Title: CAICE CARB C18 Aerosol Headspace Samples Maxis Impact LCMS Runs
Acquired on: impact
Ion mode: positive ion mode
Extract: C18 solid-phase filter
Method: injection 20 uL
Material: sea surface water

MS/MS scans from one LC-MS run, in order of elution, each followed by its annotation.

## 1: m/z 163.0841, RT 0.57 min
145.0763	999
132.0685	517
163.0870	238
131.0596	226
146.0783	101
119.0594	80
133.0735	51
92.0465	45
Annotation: C9H11N2O+; most likely C9H10N2O as [M+H]+. No structure assigned. (p = 0.90).
Assigned peaks: 119.0594: C7H7N2+ (C2H4O lost) | 131.0596: C8H7N2+ (CH4O lost) | 145.0763: C9H9N2+ (H2O lost) | 163.0870: C9H11N2O+ precursor

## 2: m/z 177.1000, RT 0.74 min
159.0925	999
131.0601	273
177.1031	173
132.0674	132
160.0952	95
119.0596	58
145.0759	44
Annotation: C10H13N2O+; most likely C10H12N2O as [M+H]+. No structure assigned. (p = 0.90).
Chance of each structure for C10H12N2O [M+H]+: 0.45 3-(1H-benzimidazol-2-yl)propan-1-ol, OCCCc1nc2ccccc2[nH]1 | 0.55 something else
Assigned peaks: 119.0596: C7H7N2+ (C3H6O lost) | 131.0601: C8H7N2+ (C2H6O lost) | 145.0759: C9H9N2+ (CH4O lost) | 159.0925: C10H11N2+ (H2O lost) | 177.1031: C10H13N2O+ precursor

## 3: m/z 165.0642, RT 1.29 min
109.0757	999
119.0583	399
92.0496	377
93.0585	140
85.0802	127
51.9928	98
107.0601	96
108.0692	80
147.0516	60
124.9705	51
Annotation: C8H9N2O2+; most likely C8H8N2O2 as [M+H]+. No structure assigned. (p = 0.93).
Chance of each structure for C8H8N2O2 [M+H]+: 0.30 N-(2-formamidophenyl)formamide, O=CNc1ccccc1NC=O | 0.07 Nc1ccccc1NC(=O)C=O (in silico) | 0.03 3-hydroxy-3,4-dihydro-1H-quinoxalin-2-one, O=C1Nc2ccccc2NC1O | 0.60 something else
Assigned peaks: 92.0496: C6H6N+ (C2H3NO2 lost) | 107.0601: C6H7N2+ (C2H2O2 lost) | 109.0757: C6H9N2+ (C2O2 lost)

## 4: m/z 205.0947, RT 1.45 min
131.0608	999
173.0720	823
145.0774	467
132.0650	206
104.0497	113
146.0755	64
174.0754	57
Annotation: C11H13N2O2+; most likely C11H12N2O2 as [M+H]+. No structure assigned. (p = 0.97).
Assigned peaks: 104.0497: C7H6N+ | 131.0608: C8H7N2+ (C3H6O2 lost) | 145.0774: C9H9N2+ (C2H4O2 lost) | 173.0720: C10H9N2O+ (CH4O lost)

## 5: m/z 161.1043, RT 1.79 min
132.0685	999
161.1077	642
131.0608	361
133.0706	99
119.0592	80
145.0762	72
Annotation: C10H13N2+; most likely C10H12N2 as [M+H]+. No structure assigned. (p = 0.91).
Chance of each structure for C10H12N2 [M+H]+: 0.24 2-propyl-1H-benzimidazole, CCCc1nc2ccccc2[nH]1 | 0.76 something else
Assigned peaks: 119.0592: C7H7N2+ (C3H6 lost) | 131.0608: C8H7N2+ (C2H6 lost) | 145.0762: C9H9N2+ (CH4 lost) | 161.1077: C10H13N2+ precursor

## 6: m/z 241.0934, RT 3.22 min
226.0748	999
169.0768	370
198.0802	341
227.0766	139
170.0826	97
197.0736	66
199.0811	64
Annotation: C14H13N2O2+; most likely C14H12N2O2 as [M+H]+. No structure assigned. (p = 0.96).
Chance of each structure for C14H12N2O2 [M+H]+: 0.22 2-(1H-benzimidazol-2-yl)-6-methoxyphenol, COc1cccc(-c2nc3ccccc3[nH]2)c1O | 0.12 4-(1H-benzimidazol-2-yl)-2-methoxyphenol, COc1cc(-c2nc3ccccc3[nH]2)ccc1O | 0.66 something else
Assigned peaks: 169.0768: C11H9N2+ (C3H4O2 lost)

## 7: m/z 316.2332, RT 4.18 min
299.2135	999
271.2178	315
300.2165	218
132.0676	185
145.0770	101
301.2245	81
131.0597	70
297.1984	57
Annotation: C19H30N3O+; most likely C19H29N3O as [M+H]+. No structure assigned. (p = 0.96).
Chance of each structure for C19H29N3O [M+H]+: 0.21 NC(=O)CCCCCCCCCCCc1nc2ccccc2[nH]1 (in silico) | 0.79 something else
Assigned peaks: 131.0597: C8H7N2+ | 145.0770: C9H9N2+ | 271.2178: C18H27N2+ (CH3NO lost) | 299.2135: C19H27N2O+ (NH3 lost)

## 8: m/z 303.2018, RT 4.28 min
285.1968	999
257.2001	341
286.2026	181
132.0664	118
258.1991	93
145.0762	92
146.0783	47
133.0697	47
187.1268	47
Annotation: C18H27N2O2+; most likely C18H26N2O2 as [M+H]+. No structure assigned. (p = 0.96).
Chance of each structure for C18H26N2O2 [M+H]+: 0.22 O=C(O)CCCCCCCCCCc1nc2ccccc2[nH]1 (in silico) | 0.78 something else
Assigned peaks: 145.0762: C9H9N2+ | 257.2001: C17H25N2+ (CH2O2 lost) | 285.1968: C18H25N2O+ (H2O lost)
